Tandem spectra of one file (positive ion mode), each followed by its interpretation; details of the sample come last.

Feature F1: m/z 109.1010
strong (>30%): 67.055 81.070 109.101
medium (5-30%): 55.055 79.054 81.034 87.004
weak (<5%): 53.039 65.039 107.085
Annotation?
Composition C8H13+; not identified further. It comes off at 4.4 min.

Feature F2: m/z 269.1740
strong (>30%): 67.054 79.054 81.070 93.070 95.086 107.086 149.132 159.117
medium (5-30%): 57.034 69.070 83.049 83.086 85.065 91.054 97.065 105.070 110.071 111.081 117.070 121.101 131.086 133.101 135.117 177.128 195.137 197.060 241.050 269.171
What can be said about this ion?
Composition C15H25O4+; not identified further. It comes off at 4.3 min.

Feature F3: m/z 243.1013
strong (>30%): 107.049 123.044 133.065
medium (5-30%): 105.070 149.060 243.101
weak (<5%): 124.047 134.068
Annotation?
[M+H]+ of Equol (C15H14O3); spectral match. Oc1ccc(C2COc3cc(O)ccc3C2)cc1. It comes off at 4.2 min.

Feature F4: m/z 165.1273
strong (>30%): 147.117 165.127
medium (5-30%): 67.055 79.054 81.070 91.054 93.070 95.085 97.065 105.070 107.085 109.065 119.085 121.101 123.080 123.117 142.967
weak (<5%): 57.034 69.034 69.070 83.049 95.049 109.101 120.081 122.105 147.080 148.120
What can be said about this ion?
Composition C11H17O+; not identified further. Possibly formed in the source. It comes off at 4.1 min.

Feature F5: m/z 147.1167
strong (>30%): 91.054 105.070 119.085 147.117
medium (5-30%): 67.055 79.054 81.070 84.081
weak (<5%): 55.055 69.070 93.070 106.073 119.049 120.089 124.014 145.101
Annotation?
Composition C11H15+; not identified further. It comes off at 4.1 min.

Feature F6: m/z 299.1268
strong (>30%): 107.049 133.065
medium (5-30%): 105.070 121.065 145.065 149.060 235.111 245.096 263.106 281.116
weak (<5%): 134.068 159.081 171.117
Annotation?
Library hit: Enterolactone; C18H18O4; [M+H]+; O=C1OCC(Cc2cccc(O)c2)C1Cc1cccc(O)c1. It comes off at 4.3 min.

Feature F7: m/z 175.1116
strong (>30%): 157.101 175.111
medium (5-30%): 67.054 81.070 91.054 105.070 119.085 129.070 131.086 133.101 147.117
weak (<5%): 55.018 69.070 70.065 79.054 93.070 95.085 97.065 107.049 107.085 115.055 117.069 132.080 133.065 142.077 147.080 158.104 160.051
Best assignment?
Composition C12H15O+; not identified further. Possibly formed in the source. It comes off at 4.1 min.

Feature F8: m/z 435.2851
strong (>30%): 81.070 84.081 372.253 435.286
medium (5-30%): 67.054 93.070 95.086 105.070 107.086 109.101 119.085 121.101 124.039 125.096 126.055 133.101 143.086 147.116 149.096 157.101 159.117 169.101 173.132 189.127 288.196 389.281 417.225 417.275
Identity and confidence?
Ion C24H39N2O5+; neutral C24H38N2O5, RDBE 7; structure open. It comes off at 4.4 min.

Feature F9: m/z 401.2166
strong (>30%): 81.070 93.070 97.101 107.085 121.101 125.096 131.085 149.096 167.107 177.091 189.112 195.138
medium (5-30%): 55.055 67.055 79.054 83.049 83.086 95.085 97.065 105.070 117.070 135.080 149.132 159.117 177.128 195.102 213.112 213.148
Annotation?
Ion C20H33O8+, likely [M+H]+ of C20H32O8; structure open. It comes off at 4.3 min.

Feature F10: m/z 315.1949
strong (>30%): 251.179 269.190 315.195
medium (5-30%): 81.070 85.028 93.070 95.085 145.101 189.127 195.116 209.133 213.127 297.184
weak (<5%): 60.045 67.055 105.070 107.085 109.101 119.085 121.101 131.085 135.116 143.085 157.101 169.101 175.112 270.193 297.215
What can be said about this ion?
Composition C20H27O3+; not identified further. It comes off at 4.4 min.

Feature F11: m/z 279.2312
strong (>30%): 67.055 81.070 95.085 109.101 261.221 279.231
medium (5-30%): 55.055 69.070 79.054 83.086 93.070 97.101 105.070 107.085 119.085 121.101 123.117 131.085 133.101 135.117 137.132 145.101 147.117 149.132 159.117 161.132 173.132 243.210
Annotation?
Composition C18H31O2+; not identified further. It comes off at 4.4 min.

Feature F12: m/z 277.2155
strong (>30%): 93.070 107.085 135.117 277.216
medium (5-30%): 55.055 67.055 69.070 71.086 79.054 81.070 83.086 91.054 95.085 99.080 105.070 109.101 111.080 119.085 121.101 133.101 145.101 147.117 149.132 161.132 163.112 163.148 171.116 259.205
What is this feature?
Composition C18H29O2+; not identified further. It comes off at 4.4 min.

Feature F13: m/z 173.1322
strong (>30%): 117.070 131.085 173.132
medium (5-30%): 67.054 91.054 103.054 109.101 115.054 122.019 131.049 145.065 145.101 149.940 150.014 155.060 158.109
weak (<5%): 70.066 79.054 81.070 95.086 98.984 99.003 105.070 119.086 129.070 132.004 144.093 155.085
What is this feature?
Composition C13H17+; not identified further. It comes off at 4.2 min.

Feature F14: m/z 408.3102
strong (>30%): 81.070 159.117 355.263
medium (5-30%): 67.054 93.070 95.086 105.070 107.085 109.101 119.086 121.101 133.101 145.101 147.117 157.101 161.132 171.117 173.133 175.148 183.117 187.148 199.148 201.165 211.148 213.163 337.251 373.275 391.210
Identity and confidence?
Composition C24H42NO4+; not identified further. It comes off at 4.3 min.
Chance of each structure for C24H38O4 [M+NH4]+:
  Apocholic acid, CC(CCC(=O)O)C1CCC2=C3CCC4CC(O)CCC4(C)C3CC(O)C21C, p=0.37
  7alpha-hydroxy-3-oxo-5beta-cholan-24-oate, CC(CCC(=O)O)C1CCC2C3C(O)CC4CC(=O)CCC4(C)C3CCC12C, p=0.07
  not listed, p=0.56

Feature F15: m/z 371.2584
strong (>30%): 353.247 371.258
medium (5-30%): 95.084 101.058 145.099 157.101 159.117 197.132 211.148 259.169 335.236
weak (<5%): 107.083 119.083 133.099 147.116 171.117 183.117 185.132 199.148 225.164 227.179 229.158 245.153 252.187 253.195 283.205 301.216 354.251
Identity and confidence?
Composition C24H35O3+; not identified further. Likely class: Steroids and steroid derivatives. It comes off at 4.2 min.

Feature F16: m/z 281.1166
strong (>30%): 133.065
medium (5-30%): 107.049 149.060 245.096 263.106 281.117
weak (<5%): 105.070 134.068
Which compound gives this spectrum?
Composition C18H17O3+; not identified further. It comes off at 4.3 min.
Chance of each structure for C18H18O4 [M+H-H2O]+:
  Enterolactone, O=C1OCC(Cc2cccc(O)c2)C1Cc1cccc(O)c1, p=0.30
  not listed, p=0.70

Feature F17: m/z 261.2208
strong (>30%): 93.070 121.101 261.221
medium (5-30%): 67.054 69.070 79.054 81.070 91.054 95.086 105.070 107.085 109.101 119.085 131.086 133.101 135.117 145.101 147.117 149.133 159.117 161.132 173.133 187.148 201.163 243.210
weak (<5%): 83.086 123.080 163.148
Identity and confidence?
Composition C18H29O+; not identified further. It comes off at 4.4 min.

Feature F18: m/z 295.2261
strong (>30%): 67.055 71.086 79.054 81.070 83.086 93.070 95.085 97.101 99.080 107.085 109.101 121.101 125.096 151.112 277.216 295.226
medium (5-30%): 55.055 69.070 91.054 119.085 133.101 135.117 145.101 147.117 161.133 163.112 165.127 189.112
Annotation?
Composition C18H31O3+; not identified further. It comes off at 4.2 min.

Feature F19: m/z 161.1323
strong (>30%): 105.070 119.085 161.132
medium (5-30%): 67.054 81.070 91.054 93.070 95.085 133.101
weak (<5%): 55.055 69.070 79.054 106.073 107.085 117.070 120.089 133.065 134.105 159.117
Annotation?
Composition C12H17+; not identified further. It comes off at 4.2 min.

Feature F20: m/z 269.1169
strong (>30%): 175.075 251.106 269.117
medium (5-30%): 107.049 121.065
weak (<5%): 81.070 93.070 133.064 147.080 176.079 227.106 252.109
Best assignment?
Composition C17H17O3+; not identified further. It comes off at 4.1 min.

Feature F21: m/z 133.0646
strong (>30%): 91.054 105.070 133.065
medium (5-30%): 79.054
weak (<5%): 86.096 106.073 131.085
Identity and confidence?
Composition C9H9O+; not identified further. It comes off at 4.3 min.

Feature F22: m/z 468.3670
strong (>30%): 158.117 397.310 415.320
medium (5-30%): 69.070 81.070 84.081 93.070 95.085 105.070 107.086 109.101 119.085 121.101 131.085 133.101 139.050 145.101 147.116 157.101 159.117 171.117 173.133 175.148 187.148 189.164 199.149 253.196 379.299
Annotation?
Composition C27H50NO5+; not identified further. It comes off at 4.3 min.

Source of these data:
Species: Mus musculus
MS platform: Q Exactive
This injection: strain: C57BL/6N; method: C18 reverse phase, positive mode, Q Exactive; material: stool; sleep: sleep deprivation; treatment: BBS (control); time: surgery; extract: methanol-water (1:1); latitude and longitude as deposited: 42.06 N, 87.67 W
Title: ONR Primary - Stool
Keywords: sleep, GNPS, ONR, Stool, Metabolomics
MassIVE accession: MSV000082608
